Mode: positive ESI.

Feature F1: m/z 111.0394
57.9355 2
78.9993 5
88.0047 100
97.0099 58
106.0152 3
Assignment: Not annotated. Elutes at 323 s.

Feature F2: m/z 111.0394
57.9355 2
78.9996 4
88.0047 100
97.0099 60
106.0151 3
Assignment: Not annotated. Elutes at 312 s.

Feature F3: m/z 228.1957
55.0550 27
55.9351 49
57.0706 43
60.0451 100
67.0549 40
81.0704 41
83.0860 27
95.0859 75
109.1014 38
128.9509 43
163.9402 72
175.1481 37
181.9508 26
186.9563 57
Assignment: Ion formula C13H26NO2+; adduct and structure open. (p = 0.96). Elutes at 326 s.
Annotated peaks: 175.1481 C13H19+; 109.1014 C8H13+; 95.0859 C7H11+; 83.0860 C6H11+; 81.0704 C6H9+; 67.0549 C5H7+; 60.0451 C2H6NO+; 57.0706 C4H9+; 55.0550 C4H7+

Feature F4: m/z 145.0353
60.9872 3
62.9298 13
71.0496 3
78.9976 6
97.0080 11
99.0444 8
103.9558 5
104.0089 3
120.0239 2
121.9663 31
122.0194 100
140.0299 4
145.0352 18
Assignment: Unassigned. Elutes at 332 s.

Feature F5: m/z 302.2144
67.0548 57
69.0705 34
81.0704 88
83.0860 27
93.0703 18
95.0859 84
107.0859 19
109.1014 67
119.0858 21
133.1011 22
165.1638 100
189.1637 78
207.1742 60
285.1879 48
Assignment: Ion formula probably C16H32NO2S+. (p = 0.81). Elutes at 324 s.
Annotated peaks: 285.1879 C16H29O2S+; 207.1742 C14H23O+; 189.1637 C14H21+; 165.1638 C12H21+; 133.1011 C10H13+; 119.0858 C9H11+; 109.1014 C8H13+; 107.0859 C8H11+; 95.0859 C7H11+; 93.0703 C7H9+; 83.0860 C6H11+; 81.0704 C6H9+; 69.0705 C5H9+; 67.0548 C5H7+

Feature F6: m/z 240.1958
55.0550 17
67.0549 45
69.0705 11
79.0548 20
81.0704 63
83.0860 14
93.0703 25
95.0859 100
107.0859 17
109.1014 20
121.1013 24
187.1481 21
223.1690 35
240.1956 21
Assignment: Ion formula C14H26NO2+; adduct and structure open. (p = 0.99). Elutes at 328 s.
Annotated peaks: 240.1956 C14H26NO2+ precursor; 223.1690 C14H23O2+; 187.1481 C14H19+; 121.1013 C9H13+; 109.1014 C8H13+; 107.0859 C8H11+; 95.0859 C7H11+; 93.0703 C7H9+; 83.0860 C6H11+; 81.0704 C6H9+; 79.0548 C6H7+; 69.0705 C5H9+; 67.0549 C5H7+; 55.0550 C4H7+

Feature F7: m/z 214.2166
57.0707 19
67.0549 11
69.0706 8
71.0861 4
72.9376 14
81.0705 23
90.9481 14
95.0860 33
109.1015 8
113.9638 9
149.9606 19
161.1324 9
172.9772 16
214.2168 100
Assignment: Ion formula C13H28NO+; adduct and structure open. (p = 0.92). Elutes at 308 s.
Annotated peaks: 214.2168 C13H28NO+ precursor; 109.1015 C8H13+; 95.0860 C7H11+; 81.0705 C6H9+; 71.0861 C5H11+; 69.0706 C5H9+; 67.0549 C5H7+; 57.0707 C4H9+

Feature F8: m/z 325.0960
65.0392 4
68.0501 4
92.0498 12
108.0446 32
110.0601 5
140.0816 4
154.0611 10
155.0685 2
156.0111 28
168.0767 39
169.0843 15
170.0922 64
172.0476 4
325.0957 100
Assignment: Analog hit: Sulfametomidine | COc1cc(NS(=O)(=O)c2ccc(N)cc2)nc(C)n1 | [M+H]+ | delta +30.0106 | +CH2O. That gives C13H16N4O4S ([M+H]+). The scaffold is a hypothesis. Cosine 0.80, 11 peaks. Elutes at 313 s.
Annotated peaks: 325.0957 C13H17N4O4S+ precursor; 170.0922 C7H12N3O2+; 169.0843 C7H11N3O2+•; 168.0767 C7H10N3O2+; 156.0111 C6H6NO2S+; 140.0816 C6H10N3O+; 110.0601 C6H8NO+; 108.0446 C6H6NO+; 92.0498 C6H6N+; 68.0501 C4H6N+; 65.0392 C5H5+

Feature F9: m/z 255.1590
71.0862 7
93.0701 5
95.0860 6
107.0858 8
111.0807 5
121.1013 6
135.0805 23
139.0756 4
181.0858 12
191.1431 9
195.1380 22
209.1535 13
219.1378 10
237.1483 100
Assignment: Likely formula C14H22O4 ([M+H]+, ion C14H23O4+). (p = 0.88). Elutes at 312 s.
Annotated peaks: 237.1483 C14H21O3+; 219.1378 C14H19O2+; 209.1535 C13H21O2+; 195.1380 C12H19O2+; 191.1431 C13H19O+; 181.0858 C10H13O3+; 139.0756 C8H11O2+; 135.0805 C9H11O+; 121.1013 C9H13+; 111.0807 C7H11O+; 107.0858 C8H11+; 95.0860 C7H11+; 93.0701 C7H9+; 71.0862 C5H11+

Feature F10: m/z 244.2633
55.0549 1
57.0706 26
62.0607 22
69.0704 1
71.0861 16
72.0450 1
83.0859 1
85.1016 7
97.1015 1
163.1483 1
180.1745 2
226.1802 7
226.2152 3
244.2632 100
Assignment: Ion formula C15H34NO+; adduct and structure open. (p = 1.00). Elutes at 321 s.
Annotated peaks: 244.2632 C15H34NO+ precursor; 85.1016 C6H13+; 83.0859 C6H11+; 71.0861 C5H11+; 69.0704 C5H9+; 62.0607 C2H8NO+; 57.0706 C4H9+; 55.0549 C4H7+

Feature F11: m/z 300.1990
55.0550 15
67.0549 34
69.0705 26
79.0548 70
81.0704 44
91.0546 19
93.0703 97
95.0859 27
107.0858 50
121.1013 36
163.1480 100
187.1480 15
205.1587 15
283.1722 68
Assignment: Ion formula C16H30NO2S+; adduct and structure open. (p = 0.93). Elutes at 308 s.
Annotated peaks: 283.1722 C16H27O2S+; 205.1587 C14H21O+; 187.1480 C14H19+; 163.1480 C12H19+; 121.1013 C9H13+; 107.0858 C8H11+; 95.0859 C7H11+; 93.0703 C7H9+; 91.0546 C7H7+; 81.0704 C6H9+; 79.0548 C6H7+; 69.0705 C5H9+; 67.0549 C5H7+; 55.0550 C4H7+

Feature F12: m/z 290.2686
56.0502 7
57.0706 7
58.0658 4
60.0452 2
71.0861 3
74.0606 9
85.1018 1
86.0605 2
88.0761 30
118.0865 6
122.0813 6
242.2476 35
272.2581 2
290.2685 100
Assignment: Ion formula C16H36NO3+; adduct and structure open. (p = 0.99). Elutes at 319 s.
Annotated peaks: 290.2685 C16H36NO3+ precursor; 272.2581 C16H34NO2+; 242.2476 C15H32NO+; 122.0813 C4H12NO3+; 118.0865 C5H12NO2+; 88.0761 C4H10NO+; 86.0605 C4H8NO+; 74.0606 C3H8NO+; 71.0861 C5H11+; 60.0452 C2H6NO+; 58.0658 C3H8N+; 57.0706 C4H9+; 56.0502 C3H6N+

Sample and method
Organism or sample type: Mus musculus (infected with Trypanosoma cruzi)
Mass spectrometer: Q Exactive
This injection: method: polar C18, positive mode, Q Exactive; material: blood plasma; treatment: benznidazole; health: acute Chagas disease; latitude and longitude as deposited: 35.19 N, 97.44 W; extract: methanol (100%)
Project: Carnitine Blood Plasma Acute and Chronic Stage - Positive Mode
